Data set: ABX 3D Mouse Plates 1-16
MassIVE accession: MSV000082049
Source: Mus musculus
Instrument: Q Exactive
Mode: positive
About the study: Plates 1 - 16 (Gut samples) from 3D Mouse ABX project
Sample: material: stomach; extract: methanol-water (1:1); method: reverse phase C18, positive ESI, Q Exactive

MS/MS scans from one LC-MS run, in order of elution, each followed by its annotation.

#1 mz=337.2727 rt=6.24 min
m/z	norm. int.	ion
55.0547	22	C4H7+
67.0545	58	C5H7+
69.0702	41	C5H9+
81.0700	75	C6H9+
83.0856	32	C6H11+
93.0699	17	C7H9+
95.0855	78	C7H11+
109.1011	39	C8H13+
121.1012	18	C9H13+
337.2733	100	C21H37O3+ precursor
Result: Composition C21H37O3+; not identified further.

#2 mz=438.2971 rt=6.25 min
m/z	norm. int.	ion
69.0702	3
84.0809	13	C5H10N+
155.0103	5	C3H8O5P+
266.2840	100	C18H36N+
267.2876	10
284.2944	41	C18H38NO+
285.2979	3
364.2613	5	C18H39NO4P+ (loss of C3H6O2)
420.2875	16	C21H43NO5P+ (loss of H2O)
438.2976	14	C21H45NO6P+ precursor
Result: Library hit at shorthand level: LPE O-16:1 | C21H44NO6P | [M+H]+. Class: ether lysophosphatidylethanolamine.

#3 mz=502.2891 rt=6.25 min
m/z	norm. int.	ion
81.0702	5
86.0964	14
95.0855	5
120.9660	21
195.0026	16	C3H9NaO6P+
339.2901	25	C21H39O3+
441.2359	23	C21H39NaO6P+ (loss of C2H7NO)
459.2480	100	C21H41NaO7P+ (loss of C2H5N)
460.2513	12
502.2910	19	C23H46NNaO7P+ precursor
Result: Level 3: C23H46NO7P | [M+Na]+ | LPE 18:1 or isomer. The chain is known only by its carbons and double bonds. Class: lysophosphatidylethanolamine.

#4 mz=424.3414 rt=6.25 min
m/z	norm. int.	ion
60.0811	14	C3H10N+
69.0701	14	C5H9+
81.0700	4	C6H9+
85.0285	100	C4H5O2+
95.0856	5	C7H11+
122.9379	3
123.1168	4
164.0452	3
252.2685	6	C17H34N+
424.3419	45	C25H46NO4+ precursor
Result: Composition C25H46NO4+; not identified further. Likely class: Fatty Acyls.

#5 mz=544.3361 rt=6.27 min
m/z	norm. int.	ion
83.0856	2	C6H11+
86.0965	22	C5H12N+
95.0853	3	C7H11+
104.1069	100	C5H14NO+
105.1103	5
146.9817	32	C2H5NaO4P+
339.2893	9	C21H39O3+
485.2634	34	C23H43NaO7P+ (loss of C3H9N)
486.2666	3
544.3375	5	C26H52NNaO7P+ precursor
Result: [M+Na]+ of LPC 18:1, C26H52NO7P; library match, given at the level the spectrum supports. (lysophosphatidylcholine)

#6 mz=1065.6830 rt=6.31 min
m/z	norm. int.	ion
86.0965	16	C5H12N+
104.1070	100	C5H14NO+
146.9820	11	C2H5NaO4P+
339.2904	4
485.2647	24
544.3381	18
545.3385	3
Result: Composition C52H104N2NaO14P2+; not identified further. Likely class: Glycerophospholipids.

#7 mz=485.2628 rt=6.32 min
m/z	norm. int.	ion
63.9265	4
108.1059	4
109.9926	5
146.9818	50	C2H5NaO4P+
220.8708	4
246.2590	5
324.2068	5
339.0649	5
339.2890	19	C21H39O3+
485.2632	100	C23H43NaO7P+ precursor
Result: Composition C23H43NaO7P+; not identified further. Another ion of the same compound would help confirm this.

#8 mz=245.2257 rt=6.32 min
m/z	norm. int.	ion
81.0699	21	C6H9+
93.0700	19	C7H9+
95.0855	22	C7H11+
121.1012	29	C9H13+
133.1012	28	C10H13+
147.1165	24	C11H15+ (loss of C7H14)
161.1324	34	C12H17+ (loss of C6H12)
163.1477	16	C12H19+ (loss of C6H10)
175.1483	24	C13H19+ (loss of C5H10)
245.2264	100	C18H29+ precursor
Result: Composition C18H29+; not identified further.

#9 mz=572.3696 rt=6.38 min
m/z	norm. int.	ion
86.0965	18	C5H12N+
99.9514	4
104.1068	35	C5H14NO+
124.9994	5	C2H6O4P+
144.0397	4
184.0734	100	C5H15NO4P+
316.1227	5
319.0763	4
335.1680	8
425.8159	4
Result: LPC 22:4, C30H54NO7P, [M+H]+; lysophosphatidylcholine by its class-specific fragments. The chain is known only by its carbons and double bonds.

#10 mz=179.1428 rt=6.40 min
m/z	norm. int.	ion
67.0546	72	C5H7+
79.0544	46	C6H7+
81.0700	100	C6H9+ (loss of C6H10O)
91.0544	42	C7H7+ (loss of C5H12O)
95.0855	75	C7H11+ (loss of C5H8O)
119.0492	52
155.9747	39
156.9694	64
161.1327	33	C12H17+ (loss of H2O)
179.1429	86	C12H19O+ precursor
Result: Composition C12H19O+; not identified further.

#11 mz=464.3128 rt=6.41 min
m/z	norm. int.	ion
67.0545	7	C5H7+
81.0699	10	C6H9+
84.0808	12	C5H10N+
95.0855	12	C7H11+
292.2995	100	C20H38N+
293.3030	11
310.3099	56	C20H40NO+
390.2780	9	C20H41NO4P+ (loss of C3H6O2)
446.3027	23	C23H45NO5P+ (loss of H2O)
464.3137	22	C23H47NO6P+ precursor
Result: Ion C23H47NO6P+, likely [M+H]+ of C23H46NO6P; structure open. Likely class: Glycerophospholipids.
Structure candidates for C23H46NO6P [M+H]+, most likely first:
- 0.13 CCCCCC=CCC=CCCCCCCCCNCCOP(=O)(O)OCC(O)CO (in silico)
- 0.87 something else

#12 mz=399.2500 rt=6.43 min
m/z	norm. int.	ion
55.0547	38	C4H7+
57.0703	85	C4H9+
83.0856	36	C6H11+
98.9839	11	H4O4P+
101.0962	49	C6H13O+
143.0106	9	C2H8O5P+
145.0184	6
199.0730	100	C6H16O5P+
230.2270	7
299.1607	11	C12H28O6P+
Result: C18H39O7P, seen as [M+H]+; assigned to Tri(butoxyethyl)phosphate, CCCCOCCOP(=O)(OCCOCCCC)OCCOCCCC. Likely class: Organic phosphoric acids and derivatives.
Structure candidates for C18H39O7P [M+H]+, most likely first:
- 0.96 Tri(butoxyethyl)phosphate, CCCCOCCOP(=O)(OCCOCCCC)OCCOCCCC
- 0.04 something else

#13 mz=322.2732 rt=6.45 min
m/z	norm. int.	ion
62.0604	100	C2H8NO+
67.0545	8	C5H7+
81.0700	10	C6H9+
93.0699	6	C7H9+
95.0855	12	C7H11+
104.0627	5
105.0699	6
173.1331	6
322.2751	11	C20H36NO2+ precursor
Result: Lipid NAE 18:3 (C20H35NO2, [M+H]+), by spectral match. Belongs to N-acylethanolamine.

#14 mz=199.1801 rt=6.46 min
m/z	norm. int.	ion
72.0446	2
74.0967	100	C4H12N+
83.0855	5	C6H11+
100.0756	35	C5H10NO+ (loss of C6H13N)
117.9589	3
127.9565	2
128.9510	3
143.0853	2
163.9523	2
199.1804	25	C11H23N2O+ precursor
Result: Ion C11H23N2O+, likely [M+H]+ of C11H22N2O; structure open. Likely class: Organic carbonic acids and derivatives.
Structure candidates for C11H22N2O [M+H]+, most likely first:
- 0.20 3-cyclohexyl-1,1-diethylurea, CCN(CC)C(=O)NC1CCCCC1
- 0.80 something else

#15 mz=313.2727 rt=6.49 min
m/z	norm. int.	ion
57.0339	9	C3H5O+
57.0704	40	C4H9+
67.0546	7	C5H7+
71.0858	29	C5H11+
81.0700	11	C6H9+
83.0856	11	C6H11+
85.1012	21	C6H13+
95.0855	20	C7H11+
109.1013	10	C8H13+
313.2732	100	C19H37O3+ precursor
Result: Composition C19H37O3+; not identified further. Likely class: Glycerolipids.

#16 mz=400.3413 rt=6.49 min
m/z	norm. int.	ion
56.0127	2
57.0703	8	C4H9+
60.0812	10	C3H10N+
83.0857	3
85.0285	100	C4H5O2+
199.0727	8
341.2689	3
389.8313	2
400.3421	41	C23H46NO4+ precursor
Result: Level 3: CAR 16:0 | C23H45NO4 | [M+H]+. Branching and the place of the chain on the backbone are not determined.

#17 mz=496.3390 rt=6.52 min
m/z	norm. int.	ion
60.0812	5	C3H10N+
86.0965	18	C5H12N+
104.1069	85	C5H14NO+
124.9998	7	C2H6O4P+
184.0733	100	C5H15NO4P+
185.0768	3
313.2731	2
478.3288	5	C24H49NO6P+ (loss of H2O)
496.3397	9	C24H51NO7P+ precursor
Result: lysophosphatidylcholine; LPC 16:0; C24H50NO7P; [M+H]+.

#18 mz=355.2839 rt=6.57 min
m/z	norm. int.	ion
57.0703	46	C4H9+
67.0545	40	C5H7+
69.0701	51	C5H9+
71.0858	75	C5H11+
81.0700	100	C6H9+
83.0858	47	C6H11+
95.0856	98	C7H11+
97.1012	67	C7H13+
109.1012	37	C8H13+
355.2847	48	C21H39O4+ precursor
Result: Composition C21H39O4+; not identified further.

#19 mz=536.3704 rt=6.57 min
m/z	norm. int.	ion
56.0192	5
86.0963	27	C5H12N+
104.1070	88	C5H14NO+
124.9992	8	C2H6O4P+
155.0113	8	C3H8O5P+
155.9792	6
184.0733	100	C5H15NO4P+
293.1840	7
Result: LPC 19:1, C27H54NO7P, [M+H]+; lysophosphatidylcholine by its class-specific fragments. The chain is known only by its carbons and double bonds.

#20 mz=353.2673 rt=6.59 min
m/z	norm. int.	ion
67.0545	16	C5H7+
69.0701	15	C5H9+
71.0857	15	C5H11+
81.0700	22	C6H9+
95.0854	24	C7H11+
99.0803	16	C6H11O+
109.1012	13	C8H13+
149.1329	12	C11H17+
261.2210	14	C18H29O+ (loss of C3H8O3)
353.2667	100	C21H37O4+ precursor
Result: Composition C21H37O4+; not identified further.

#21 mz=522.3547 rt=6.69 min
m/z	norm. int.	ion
60.0812	5	C3H10N+
86.0965	20	C5H12N+
104.1069	78	C5H14NO+
105.1104	4
124.9999	8	C2H6O4P+
184.0733	100	C5H15NO4P+
185.0769	4
504.3446	4
522.3546	7	C26H53NO7P+ precursor
Result: Fragments are those of a lysophosphatidylcholine. Mass fits LPC 18:1, C26H52NO7P, as [M+H]+. Double-bond position and branching are not determined.

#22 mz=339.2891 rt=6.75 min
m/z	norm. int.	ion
55.0547	27	C4H7+
57.0703	24	C4H9+
67.0546	31	C5H7+
69.0702	50	C5H9+
81.0700	42	C6H9+
83.0856	45	C6H11+
95.0853	36	C7H11+
97.1012	26	C7H13+
109.1012	26	C8H13+
339.2900	100	C21H39O3+ precursor
Result: Ion C21H39O3+, likely [M+H-H2O]+ of C21H40O4; structure open. Likely class: Glycerolipids.

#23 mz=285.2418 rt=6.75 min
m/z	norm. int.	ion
57.0339	23	C3H5O+
57.0704	64	C4H9+
69.0702	21	C5H9+
71.0858	52	C5H11+
81.0702	21	C6H9+
83.0856	12	C6H11+
85.1012	33	C6H13+
95.0854	37	C7H11+
109.1011	15	C8H13+
285.2422	100	C17H33O3+ precursor
Result: MG 14:0, C17H34O4, [M+H-H2O]+ (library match). The spectrum gives chain length, not branching or attachment site. (monoacylglycerol)

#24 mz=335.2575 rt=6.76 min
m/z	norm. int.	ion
67.0546	56	C5H7+
79.0545	26	C6H7+
81.0700	74	C6H9+
93.0699	34	C7H9+
95.0855	63	C7H11+
107.0852	25	C8H11+
109.1012	36	C8H13+
121.1012	27	C9H13+
135.1171	24	C10H15+
335.2577	100	C21H35O3+ precursor
Result: Composition C21H35O3+; not identified further.

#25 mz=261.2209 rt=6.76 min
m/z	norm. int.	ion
79.0544	26	C6H7+
81.0700	37	C6H9+
93.0699	45	C7H9+
95.0855	31	C7H11+
107.0855	43	C8H11+
121.1011	45	C9H13+
135.1167	39	C10H15+
149.1325	28	C11H17+
243.2107	39	C18H27+ (loss of H2O)
261.2211	100	C18H29O+ precursor
Result: Composition C18H29O+; not identified further.

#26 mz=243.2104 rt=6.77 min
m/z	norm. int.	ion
121.1013	11	C9H13+
131.0856	12	C10H11+
133.1014	13	C10H13+
145.1014	12	C11H13+ (loss of C7H14)
147.1168	16	C11H15+ (loss of C7H12)
159.1169	12	C12H15+ (loss of C6H12)
161.1325	22	C12H17+ (loss of C6H10)
173.1327	14	C13H17+ (loss of C5H10)
187.1478	17	C14H19+ (loss of C4H8)
243.2108	100	C18H27+ precursor
Result: Composition C18H27+; not identified further.

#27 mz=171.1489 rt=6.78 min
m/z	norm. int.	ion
56.9652	26
72.0446	67	C3H6NO+ (loss of C6H13N)
83.0857	18	C6H11+ (loss of C3H8N2O)
89.0710	100	C3H9N2O+ (loss of C6H10)
130.9663	14
131.0015	16
148.9773	26
149.0121	49
167.0225	12
171.1492	94	C9H19N2O+ precursor
Result: Ion C9H19N2O+, likely [M+H]+ of C9H18N2O; structure open.
Structure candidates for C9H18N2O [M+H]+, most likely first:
- 0.26 3-Cyclohexyl-1,1-dimethylurea, CN(C)C(=O)NC1CCCCC1
- 0.74 something else

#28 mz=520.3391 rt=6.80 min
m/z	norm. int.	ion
60.0813	5	C3H10N+
86.0965	22	C5H12N+
104.1069	87	C5H14NO+
105.1102	3
125.0000	7	C2H6O4P+
184.0733	100	C5H15NO4P+
502.3312	3
520.3398	8	C26H51NO7P+ precursor
Result: Lipid: LPC 18:2 (C26H50NO7P, [M+H]+).

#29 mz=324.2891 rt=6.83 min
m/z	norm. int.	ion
62.0604	100	C2H8NO+
67.0546	7	C5H7+
69.0701	4
81.0700	10	C6H9+
83.0857	3
95.0855	11	C7H11+
109.1012	5	C8H13+
306.2786	4
307.2616	4
324.2896	14	C20H38NO2+ precursor
Result: Lipid NAE 18:2 (C20H37NO2, [M+H]+); chains and positions are not fixed.

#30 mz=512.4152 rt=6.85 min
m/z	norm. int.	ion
83.9773	2
89.0597	100	C4H9O2+
133.0859	63	C6H13O3+
177.1125	12	C8H17O4+
239.1472	2
319.8721	2
327.2016	27	C14H31O8+
Result: Ion C26H58NO8+, likely [M+NH4]+ of C26H54O8; structure open. Likely class: Organooxygen compounds.
Structure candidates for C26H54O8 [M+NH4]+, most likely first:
- 0.30 Dodecylheptaglycol, CCCCCCCCCCCCOCCOCCOCCOCCOCCOCCOCCO
- 0.05 CCCCCCCCCCC(C)OCCOCCOCCOCCOCCOCCOCCO (in silico)
- 0.65 something else

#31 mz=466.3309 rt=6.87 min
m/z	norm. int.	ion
57.0703	3
84.0809	13	C5H10N+
98.9841	2
155.0103	9	C3H8O5P+
294.3152	100	C20H40N+
295.3185	10
312.3259	42	C20H42NO+
317.2444	12
392.2943	5	C20H43NO4P+ (loss of C3H6O2)
448.3179	12	C23H47NO5P+ (loss of H2O)
Result: Ion C23H49NO6P+, likely [M+H]+ of C23H48NO6P; structure open. Likely class: Glycerophospholipids.

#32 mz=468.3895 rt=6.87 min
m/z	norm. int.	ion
89.0597	100
98.9840	5
133.0860	61
155.0102	10
177.1120	18
283.1748	48	C12H27O7+
294.3163	5
295.3191	24
296.3208	3
313.3298	5
Result: Ion C24H54NO7+, likely [M+NH4]+ of C24H50O7; structure open. Likely class: Organooxygen compounds.
Structure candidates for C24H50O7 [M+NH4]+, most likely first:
- 0.15 Hexaethylene glycol monododecyl ether, CCCCCCCCCCCCOCCOCCOCCOCCOCCOCCO
- 0.05 CCCCCCCCCCC(C)OCCOCCOCCOCCOCCOCCO (in silico)
- 0.04 CCCCCCCC(CCCC)OCCOCCOCCOCCOCCOCCO
- 0.76 something else

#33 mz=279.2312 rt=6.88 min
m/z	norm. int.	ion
67.0546	64	C5H7+
69.0702	16	C5H9+
81.0700	100	C6H9+
93.0700	17	C7H9+
95.0855	97	C7H11+
107.0853	21	C8H11+
109.1012	50	C8H13+
121.1011	16	C9H13+
123.1167	40	C9H15+
279.2320	49	C18H31O2+ precursor
Result: Composition C18H31O2+; not identified further. Likely class: Fatty Acyls.

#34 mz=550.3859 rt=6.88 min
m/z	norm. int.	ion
60.0811	5	C3H10N+
86.0965	18	C5H12N+
104.1070	78	C5H14NO+
124.9997	7	C2H6O4P+
184.0734	100	C5H15NO4P+
185.0760	3
532.3731	4
550.3848	7	C28H57NO7P+ precursor
Result: [M+H]+ of LPC 20:1, C28H56NO7P (rule-based lipid annotation). The chain is known only by its carbons and double bonds.

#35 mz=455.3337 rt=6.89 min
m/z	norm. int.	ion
56.9967	2
62.0604	3
115.0366	42	C3H8NaO3+
128.0245	2
155.0103	2
313.2741	9	C19H37O3+
363.2899	3	C23H39O3+ (loss of CH9NaO3)
455.3340	100	C24H48NaO6+ precursor
Result: Ion C24H48NaO6+, likely [M+Na]+ of C24H48O6; structure open.

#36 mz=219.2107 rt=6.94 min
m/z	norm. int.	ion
67.0546	22	C5H7+
79.0543	20	C6H7+
81.0701	38	C6H9+
93.0698	42	C7H9+
95.0855	30	C7H11+
107.0856	33	C8H11+
121.1012	100	C9H13+ (loss of C7H14)
135.1168	67	C10H15+ (loss of C6H12)
149.1326	21	C11H17+ (loss of C5H10)
219.2108	81	C16H27+ precursor
Result: Composition C16H27+; not identified further.

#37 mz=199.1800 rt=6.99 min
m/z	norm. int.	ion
74.0967	100	C4H12N+
83.0859	3
100.0756	32	C5H10NO+ (loss of C6H13N)
117.9595	3
199.1802	26	C11H23N2O+ precursor
Result: Ion C11H23N2O+, likely [M+H]+ of C11H22N2O; structure open. Likely class: Organic carbonic acids and derivatives.
Structure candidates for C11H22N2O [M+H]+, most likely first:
- 0.20 3-cyclohexyl-1,1-diethylurea, CCN(CC)C(=O)NC1CCCCC1
- 0.80 something else

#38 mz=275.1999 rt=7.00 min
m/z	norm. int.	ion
81.0699	12	C6H9+
91.0543	16	C7H7+
95.0855	13	C7H11+
105.0700	29	C8H9+
107.0854	12	C8H11+
119.0854	23	C9H11+
133.1011	22	C10H13+
147.1170	18	C11H15+
219.1738	17	C15H23O+ (loss of C3H4O)
275.2001	100	C18H27O2+ precursor
Result: Composition C18H27O2+; not identified further. Likely class: Fatty Acyls.
